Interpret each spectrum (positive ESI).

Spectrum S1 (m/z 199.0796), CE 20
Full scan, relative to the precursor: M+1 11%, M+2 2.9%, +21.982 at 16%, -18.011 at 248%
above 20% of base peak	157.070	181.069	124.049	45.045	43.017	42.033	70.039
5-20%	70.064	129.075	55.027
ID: Ion formula C7H11N4O3+; adduct and structure open. This ion alone may not settle the call. (p = 0.93). Elutes at 2.1 min.

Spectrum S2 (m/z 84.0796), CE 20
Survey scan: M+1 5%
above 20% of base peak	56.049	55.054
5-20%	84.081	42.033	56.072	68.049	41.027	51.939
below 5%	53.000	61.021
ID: Fragment formulas: 68.049 C4H6N+, 56.049 C3H6N+, 55.054 C4H7+, 42.033 C2H4N+. Ion formula C5H10N+; adduct and structure open. (p = 1.00). Elutes at 2.1 min.
Candidates, with the chance of each: Prolinol, OCC1CCCN1 as [M+H-H2O]+ (13%) | piperidin-3-ol, OC1CCCNC1 as [M+H-H2O]+ (10%) | Tetrahydropyridine, C1=CNCCC1 as [M+H]+ (5%) | other (72%)

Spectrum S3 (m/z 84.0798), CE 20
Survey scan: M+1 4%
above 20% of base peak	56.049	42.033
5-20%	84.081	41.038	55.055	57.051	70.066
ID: Fragment formulas: 70.066 C4H8N+, 56.049 C3H6N+, 55.055 C4H7+, 42.033 C2H4N+, 41.038 C3H5+. Ion formula C5H10N+; adduct and structure open. (p = 0.92). Elutes at 2.1 min.

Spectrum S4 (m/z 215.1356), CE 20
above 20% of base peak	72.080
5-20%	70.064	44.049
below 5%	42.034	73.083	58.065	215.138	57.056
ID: Fragments: 72.080 C4H10N+, 70.064 C4H8N+. Ion C10H19N2O3+, likely [M+H]+ of C10H18N2O3; structure open. Class: Carboxylic acids and derivatives. (p = 0.93). Elutes at 2.2 min.

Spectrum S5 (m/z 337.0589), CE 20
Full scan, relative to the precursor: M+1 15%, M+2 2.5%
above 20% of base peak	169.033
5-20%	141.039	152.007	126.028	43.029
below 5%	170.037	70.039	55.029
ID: Ion formula C10H9N8O6+; adduct and structure open. (p = 0.96). Elutes at 2.2 min.

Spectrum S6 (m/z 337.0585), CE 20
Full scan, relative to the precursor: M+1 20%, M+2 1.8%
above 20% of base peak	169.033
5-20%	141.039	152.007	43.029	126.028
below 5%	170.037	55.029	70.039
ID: Ion formula C10H9N8O6+; adduct and structure open. (p = 0.96). Elutes at 2.2 min.

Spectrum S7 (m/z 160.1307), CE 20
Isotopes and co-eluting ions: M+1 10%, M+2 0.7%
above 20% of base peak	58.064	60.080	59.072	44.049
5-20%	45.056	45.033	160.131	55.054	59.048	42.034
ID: Fragments: 60.080 C3H10N+, 59.048 C3H7O+, 58.064 C3H8N+, 55.054 C4H7+, 45.033 C2H5O+, 44.049 C2H6N+. Ion formula C8H18NO2+; adduct and structure open. Class: Carboxylic acids and derivatives. (p = 1.00). Elutes at 2.2 min.

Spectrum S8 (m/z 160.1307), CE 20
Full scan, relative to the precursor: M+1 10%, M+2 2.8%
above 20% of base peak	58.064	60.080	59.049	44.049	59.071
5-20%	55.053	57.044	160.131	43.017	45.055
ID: Assigned ions: 60.080 C3H10N+, 58.064 C3H8N+. Ion formula C8H18NO2+; adduct and structure open. Class: Carboxylic acids and derivatives. (p = 1.00). Elutes at 2.2 min.

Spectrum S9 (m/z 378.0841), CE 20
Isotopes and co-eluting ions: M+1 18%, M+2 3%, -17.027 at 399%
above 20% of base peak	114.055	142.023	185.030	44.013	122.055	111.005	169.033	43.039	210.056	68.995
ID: Ion formula C12H12N9O6+; adduct and structure open. This ion alone may not settle the call. (p = 0.91). Elutes at 2.3 min.

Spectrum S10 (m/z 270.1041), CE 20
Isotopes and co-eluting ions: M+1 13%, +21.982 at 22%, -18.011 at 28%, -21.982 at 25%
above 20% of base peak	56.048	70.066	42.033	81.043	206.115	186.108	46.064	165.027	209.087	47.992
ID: Ion formula C9H17N3NaO5+; adduct and structure open. This ion alone may not settle the call. (p = 0.96). Elutes at 2.5 min.

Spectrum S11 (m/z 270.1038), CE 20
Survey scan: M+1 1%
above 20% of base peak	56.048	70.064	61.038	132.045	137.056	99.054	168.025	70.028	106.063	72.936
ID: Ion formula C9H17N3NaO5+; adduct and structure open. This ion alone may not settle the call. (p = 0.95). Elutes at 2.5 min.

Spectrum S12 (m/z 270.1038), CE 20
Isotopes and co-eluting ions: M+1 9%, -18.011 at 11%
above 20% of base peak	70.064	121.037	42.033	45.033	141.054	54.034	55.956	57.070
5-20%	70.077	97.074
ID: Ion formula C9H17N3NaO5+; adduct and structure open. This ion alone may not settle the call. (p = 0.91). Elutes at 2.5 min.

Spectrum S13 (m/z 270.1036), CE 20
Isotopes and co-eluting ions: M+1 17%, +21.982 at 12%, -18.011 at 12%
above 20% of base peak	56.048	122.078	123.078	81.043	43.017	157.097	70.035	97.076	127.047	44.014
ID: Ion formula C9H17N3NaO5+; adduct and structure open. This ion alone may not settle the call. (p = 0.93). Elutes at 2.6 min.

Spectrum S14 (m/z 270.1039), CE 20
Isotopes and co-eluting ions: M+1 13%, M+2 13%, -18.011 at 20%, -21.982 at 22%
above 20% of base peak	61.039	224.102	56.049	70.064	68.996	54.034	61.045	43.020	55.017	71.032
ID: Ion formula C9H17N3NaO5+; adduct and structure open. This ion alone may not settle the call. (p = 0.94). Elutes at 2.6 min.

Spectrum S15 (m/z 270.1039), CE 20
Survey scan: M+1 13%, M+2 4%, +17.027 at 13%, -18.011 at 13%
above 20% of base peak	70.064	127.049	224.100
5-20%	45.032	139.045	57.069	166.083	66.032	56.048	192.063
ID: Ion formula C9H17N3NaO5+; adduct and structure open. This ion alone may not settle the call. (p = 0.96). Elutes at 2.6 min.

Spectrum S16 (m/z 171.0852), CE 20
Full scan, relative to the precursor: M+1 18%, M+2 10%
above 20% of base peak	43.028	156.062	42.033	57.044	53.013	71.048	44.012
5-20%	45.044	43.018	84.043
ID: Ion formula C6H11N4O2+; adduct and structure open. Class: Diazines. (p = 1.00). Elutes at 2.7 min.

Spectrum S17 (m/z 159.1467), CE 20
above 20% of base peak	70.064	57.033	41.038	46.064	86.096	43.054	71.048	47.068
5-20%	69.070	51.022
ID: Ion C8H19N2O+, likely [M+H]+ of C8H18N2O; structure open. (p = 0.90). Elutes at 2.8 min.

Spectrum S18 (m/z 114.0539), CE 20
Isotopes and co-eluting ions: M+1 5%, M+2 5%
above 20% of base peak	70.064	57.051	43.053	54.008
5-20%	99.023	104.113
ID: Main product ions: 70.064 C4H8N+, 43.053 C3H7+. Ion formula C5H8NO2+; adduct and structure open. (p = 0.99). Elutes at 2.8 min.
Candidates for C5H7NO2 [M+H]+, with the chance of each: 3,4-Dihydro-2H-pyrrole-5-carboxylic acid, O=C(O)C1=NCCC1 (20%) | other (80%)

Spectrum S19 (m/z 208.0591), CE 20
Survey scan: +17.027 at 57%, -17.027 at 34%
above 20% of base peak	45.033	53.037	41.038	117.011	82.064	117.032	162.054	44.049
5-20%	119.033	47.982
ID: Peaks explained: 117.032 C8H5O+, 53.037 C4H5+, 45.033 C2H5O+, 41.038 C3H5+. Formula only (level 4): ion C10H10NO4+; adduct uncertain. Elutes at 2.8 min.

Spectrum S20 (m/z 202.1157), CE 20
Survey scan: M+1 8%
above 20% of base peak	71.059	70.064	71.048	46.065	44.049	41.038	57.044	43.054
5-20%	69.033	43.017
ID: Assigned ions: 71.059 C3H7N2+, 71.048 C4H7O+, 70.064 C4H8N+, 46.065 C2H8N+. Ion C8H16N3O3+, likely [M+H]+ of C8H15N3O3; structure open. Class: Carboxylic acids and derivatives. (p = 0.98). Elutes at 2.8 min.
Candidates for C8H15N3O3 [M+H]+, with the chance of each: 2-Oxo-5-(3,3-dimethylguanidine-1-yl)pentanoic acid, CN(C)C(N)=NCCCC(=O)C(=O)O (35%) | 5-(3,3'-dimethylguanidino)-2-oxopentanoate, CN=C(NC)NCCCC(=O)C(=O)O (26%) | CN(C)NC=NCCCC(=O)C(=O)O (5%) | other (34%)

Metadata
Organism: Homo sapiens
Instrument: Bruker TIMS tof MS
Extract: FASP filtrate
Material: urine
Sample metadata: factor: Metabolite peak Area; chromatography: Reversed phase; Bruker Intensity Solo 1.8 C18-2 (2.1 × 100 mm 1.8 μm 90 Å); sample source: Urine
Dataset: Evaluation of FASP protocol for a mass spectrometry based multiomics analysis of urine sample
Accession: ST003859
